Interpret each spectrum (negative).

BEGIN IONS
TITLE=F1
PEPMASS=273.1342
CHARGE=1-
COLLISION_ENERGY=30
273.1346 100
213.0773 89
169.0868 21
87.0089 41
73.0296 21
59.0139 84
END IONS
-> Ion formula C13H21O6-; adduct and structure open. RT = 1.4 min.
Peak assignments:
- m/z 59.0139 C2H3O2-
- m/z 73.0296 C3H5O2-
- m/z 87.0089 C3H3O3-
- m/z 169.0868 C9H13O3-
- m/z 213.0773 C10H13O5- (C3H8O lost)
- m/z 273.1346 C13H21O6- (precursor)

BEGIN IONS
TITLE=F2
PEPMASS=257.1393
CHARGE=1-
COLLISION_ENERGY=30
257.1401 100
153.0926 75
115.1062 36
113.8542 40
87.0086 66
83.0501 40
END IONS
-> Ion formula C13H21O5-; adduct and structure open. RT = 1.4 min.
Peak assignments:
- m/z 83.0501 C5H7O-
- m/z 87.0086 C3H3O3-
- m/z 153.0926 C9H13O2-
- m/z 257.1401 C13H21O5- (precursor)

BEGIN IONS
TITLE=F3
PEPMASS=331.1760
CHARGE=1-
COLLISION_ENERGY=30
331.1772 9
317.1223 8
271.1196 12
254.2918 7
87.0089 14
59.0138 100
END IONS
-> Ion formula C16H27O7-; adduct and structure open. RT = 1.4 min.
Peak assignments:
- m/z 59.0138 C2H3O2-
- m/z 87.0089 C3H3O3-
- m/z 271.1196 C13H19O6- (C3H8O lost)
- m/z 331.1772 C16H27O7- (precursor)

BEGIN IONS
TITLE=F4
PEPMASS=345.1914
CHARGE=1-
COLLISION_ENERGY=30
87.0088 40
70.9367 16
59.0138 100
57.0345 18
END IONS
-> Ion formula C17H29O7-; adduct and structure open. RT = 1.4 min.
Peak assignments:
- m/z 57.0345 C3H5O-
- m/z 59.0138 C2H3O2-
- m/z 87.0088 C3H3O3-

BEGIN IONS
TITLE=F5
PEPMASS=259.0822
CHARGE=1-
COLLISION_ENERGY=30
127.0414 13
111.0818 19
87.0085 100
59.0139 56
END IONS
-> Ion formula C11H15O7-; adduct and structure open. RT = 1.4 min.
Peak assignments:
- m/z 59.0139 C2H3O2-
- m/z 87.0085 C3H3O3-
- m/z 111.0818 C7H11O-

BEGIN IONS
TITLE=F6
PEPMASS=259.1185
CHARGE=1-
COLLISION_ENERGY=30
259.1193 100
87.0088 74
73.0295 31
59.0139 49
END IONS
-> Ion formula C12H19O6-; adduct and structure open. RT = 1.4 min.
Peak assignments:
- m/z 59.0139 C2H3O2-
- m/z 73.0295 C3H5O2-
- m/z 87.0088 C3H3O3-
- m/z 259.1193 C12H19O6- (precursor)

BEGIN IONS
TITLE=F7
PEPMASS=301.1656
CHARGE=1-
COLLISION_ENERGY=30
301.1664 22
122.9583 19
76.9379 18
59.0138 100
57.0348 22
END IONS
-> Ion formula C15H25O6-; adduct and structure open. RT = 1.4 min.
Peak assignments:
- m/z 57.0348 C3H5O-
- m/z 59.0138 C2H3O2-
- m/z 301.1664 C15H25O6- (precursor)

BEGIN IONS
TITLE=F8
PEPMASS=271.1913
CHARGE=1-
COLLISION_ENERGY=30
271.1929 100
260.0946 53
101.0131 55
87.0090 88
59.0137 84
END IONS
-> Ion formula C15H27O4-; adduct and structure open. RT = 1.4 min.
Peak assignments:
- m/z 59.0137 C2H3O2-
- m/z 87.0090 C3H3O3-
- m/z 271.1929 C15H27O4- (precursor)

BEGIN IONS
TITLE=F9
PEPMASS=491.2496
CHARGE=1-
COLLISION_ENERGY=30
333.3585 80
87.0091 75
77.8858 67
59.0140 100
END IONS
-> Ion formula C23H39O11-; adduct and structure open. Another ion of the same compound would help confirm this. RT = 1.4 min.
Peak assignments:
- m/z 59.0140 C2H3O2-
- m/z 87.0091 C3H3O3-

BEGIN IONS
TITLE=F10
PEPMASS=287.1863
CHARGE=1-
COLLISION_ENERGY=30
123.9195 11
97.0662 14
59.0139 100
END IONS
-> Ion formula C15H27O5-; adduct and structure open. RT = 1.4 min.
Peak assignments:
- m/z 59.0139 C2H3O2-
- m/z 97.0662 C6H9O-

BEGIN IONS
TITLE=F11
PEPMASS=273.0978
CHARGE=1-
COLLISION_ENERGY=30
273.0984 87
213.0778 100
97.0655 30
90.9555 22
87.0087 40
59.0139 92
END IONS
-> Ion formula C12H17O7-; adduct and structure open. RT = 1.4 min.
Peak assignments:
- m/z 59.0139 C2H3O2-
- m/z 87.0087 C3H3O3-
- m/z 97.0655 C6H9O-
- m/z 213.0778 C10H13O5- (C2H4O2 lost)
- m/z 273.0984 C12H17O7- (precursor)

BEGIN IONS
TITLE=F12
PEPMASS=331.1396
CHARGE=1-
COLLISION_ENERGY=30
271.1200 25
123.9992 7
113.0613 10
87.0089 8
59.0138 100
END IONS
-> Ion formula C15H23O8-; adduct and structure open. RT = 1.5 min.
Peak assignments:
- m/z 59.0138 C2H3O2-
- m/z 87.0089 C3H3O3-
- m/z 113.0613 C6H9O2-

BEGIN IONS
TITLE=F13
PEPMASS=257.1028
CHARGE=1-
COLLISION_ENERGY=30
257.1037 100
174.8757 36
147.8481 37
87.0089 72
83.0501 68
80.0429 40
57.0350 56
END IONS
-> Ion formula C12H17O6-; adduct and structure open. RT = 1.5 min.
Peak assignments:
- m/z 57.0350 C3H5O-
- m/z 83.0501 C5H7O-
- m/z 87.0089 C3H3O3-
- m/z 257.1037 C12H17O6- (precursor)

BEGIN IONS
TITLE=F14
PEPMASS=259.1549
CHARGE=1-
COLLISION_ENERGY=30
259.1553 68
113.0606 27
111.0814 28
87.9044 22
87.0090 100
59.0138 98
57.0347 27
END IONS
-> Ion formula C13H23O5-; adduct and structure open. RT = 1.5 min.
Peak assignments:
- m/z 57.0347 C3H5O-
- m/z 59.0138 C2H3O2-
- m/z 87.0090 C3H3O3-
- m/z 111.0814 C7H11O-
- m/z 113.0606 C6H9O2-
- m/z 259.1553 C13H23O5- (precursor)

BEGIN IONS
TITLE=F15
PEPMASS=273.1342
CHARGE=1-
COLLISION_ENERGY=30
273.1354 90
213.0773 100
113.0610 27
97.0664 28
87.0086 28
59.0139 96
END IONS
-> Ion formula C13H21O6-; adduct and structure open. RT = 1.5 min.
Peak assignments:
- m/z 59.0139 C2H3O2-
- m/z 87.0086 C3H3O3-
- m/z 97.0664 C6H9O-
- m/z 113.0610 C6H9O2-
- m/z 213.0773 C10H13O5- (C3H8O lost)
- m/z 273.1354 C13H21O6- (precursor)

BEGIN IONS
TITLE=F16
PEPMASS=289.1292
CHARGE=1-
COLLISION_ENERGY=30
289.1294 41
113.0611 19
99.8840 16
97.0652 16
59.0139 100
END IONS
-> Ion formula C13H21O7-; adduct and structure open. RT = 1.5 min.
Peak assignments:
- m/z 59.0139 C2H3O2-
- m/z 97.0652 C6H9O-
- m/z 113.0611 C6H9O2-
- m/z 289.1294 C13H21O7- (precursor)

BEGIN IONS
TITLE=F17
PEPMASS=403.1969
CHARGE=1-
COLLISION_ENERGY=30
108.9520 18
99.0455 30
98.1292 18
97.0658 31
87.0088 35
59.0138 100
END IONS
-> Ion formula C19H31O9-; adduct and structure open. RT = 1.5 min.
Peak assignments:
- m/z 59.0138 C2H3O2-
- m/z 87.0088 C3H3O3-
- m/z 97.0658 C6H9O-
- m/z 99.0455 C5H7O2-

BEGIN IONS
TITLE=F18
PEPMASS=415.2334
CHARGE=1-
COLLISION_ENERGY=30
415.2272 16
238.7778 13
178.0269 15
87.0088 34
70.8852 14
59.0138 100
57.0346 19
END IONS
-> Ion formula C21H35O8-; adduct and structure open. RT = 1.5 min.
Peak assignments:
- m/z 57.0346 C3H5O-
- m/z 59.0138 C2H3O2-
- m/z 87.0088 C3H3O3-
- m/z 178.0269 C9H6O4-•

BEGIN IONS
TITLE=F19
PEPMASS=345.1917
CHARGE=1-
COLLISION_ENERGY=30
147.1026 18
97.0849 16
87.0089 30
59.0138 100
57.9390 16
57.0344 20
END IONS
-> Ion formula C17H29O7-; adduct and structure open. RT = 1.5 min.
Peak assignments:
- m/z 57.0344 C3H5O-
- m/z 59.0138 C2H3O2-
- m/z 87.0089 C3H3O3-
- m/z 147.1026 C7H15O3-

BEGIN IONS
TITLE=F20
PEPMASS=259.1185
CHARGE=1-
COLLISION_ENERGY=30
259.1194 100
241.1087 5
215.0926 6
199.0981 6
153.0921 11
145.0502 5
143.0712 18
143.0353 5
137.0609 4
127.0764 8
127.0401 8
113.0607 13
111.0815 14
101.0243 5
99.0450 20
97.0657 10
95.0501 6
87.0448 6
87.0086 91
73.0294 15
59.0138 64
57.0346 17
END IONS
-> Ion formula C12H19O6-; adduct and structure open. RT = 1.5 min.
Peak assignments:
- m/z 57.0346 C3H5O-
- m/z 59.0138 C2H3O2-
- m/z 73.0294 C3H5O2-
- m/z 87.0086 C3H3O3-
- m/z 87.0448 C4H7O2-
- m/z 95.0501 C6H7O-
- m/z 97.0657 C6H9O-
- m/z 99.0450 C5H7O2-
- m/z 101.0243 C4H5O3-
- m/z 111.0815 C7H11O-
- m/z 113.0607 C6H9O2-
- m/z 127.0401 C6H7O3-
- m/z 127.0764 C7H11O2-
- m/z 137.0609 C8H9O2-
- m/z 143.0353 C6H7O4-
- m/z 143.0712 C7H11O3-
- m/z 145.0502 C6H9O4-
- m/z 153.0921 C9H13O2-
- m/z 199.0981 C10H15O4- (C2H4O2 lost)
- m/z 215.0926 C10H15O5- (C2H4O lost)
- m/z 241.1087 C12H17O5- (H2O lost)
- m/z 259.1194 C12H19O6- (precursor)

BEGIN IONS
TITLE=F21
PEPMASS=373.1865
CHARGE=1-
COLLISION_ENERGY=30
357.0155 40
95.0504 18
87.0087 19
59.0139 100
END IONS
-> Ion formula C18H29O8-; adduct and structure open. RT = 1.5 min.
Peak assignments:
- m/z 59.0139 C2H3O2-
- m/z 87.0087 C3H3O3-
- m/z 95.0504 C6H7O-

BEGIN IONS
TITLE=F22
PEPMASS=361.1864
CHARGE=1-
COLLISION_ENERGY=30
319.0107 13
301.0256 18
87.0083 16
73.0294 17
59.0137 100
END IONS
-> Ion formula C17H29O8-; adduct and structure open. RT = 1.5 min.
Peak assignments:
- m/z 59.0137 C2H3O2-
- m/z 73.0294 C3H5O2-
- m/z 87.0083 C3H3O3-

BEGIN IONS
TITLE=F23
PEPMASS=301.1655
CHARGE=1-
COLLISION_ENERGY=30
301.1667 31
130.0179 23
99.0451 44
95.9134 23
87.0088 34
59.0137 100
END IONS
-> Ion formula C15H25O6-; adduct and structure open. RT = 1.5 min.
Peak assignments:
- m/z 59.0137 C2H3O2-
- m/z 87.0088 C3H3O3-
- m/z 99.0451 C5H7O2-
- m/z 301.1667 C15H25O6- (precursor)

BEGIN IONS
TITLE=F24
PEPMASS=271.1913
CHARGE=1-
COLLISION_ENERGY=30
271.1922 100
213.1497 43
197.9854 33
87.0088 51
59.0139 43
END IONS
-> Ion formula C15H27O4-; adduct and structure open. RT = 1.5 min.
Peak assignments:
- m/z 59.0139 C2H3O2-
- m/z 87.0088 C3H3O3-
- m/z 213.1497 C12H21O3- (C3H6O lost)
- m/z 271.1922 C15H27O4- (precursor)

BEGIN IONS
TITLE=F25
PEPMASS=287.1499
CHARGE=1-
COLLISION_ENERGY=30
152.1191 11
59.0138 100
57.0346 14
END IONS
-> Ion formula C14H23O6-; adduct and structure open. RT = 1.5 min.
Peak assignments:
- m/z 57.0346 C3H5O-
- m/z 59.0138 C2H3O2-

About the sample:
Organism: Caenorhabditis elegans
Acquired on: Thermo Orbitrap ID-X Tribrid
Preparation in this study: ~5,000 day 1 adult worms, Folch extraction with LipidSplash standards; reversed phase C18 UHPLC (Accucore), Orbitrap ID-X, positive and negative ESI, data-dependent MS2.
Genotype: osm-8(dr170) mutant
Method: negative mode lipidomics, C18
Time: day 1 adult
Medium: NGM plates with OP50, 51 mM NaCl
Material: whole worms (day 1 adults)
Project: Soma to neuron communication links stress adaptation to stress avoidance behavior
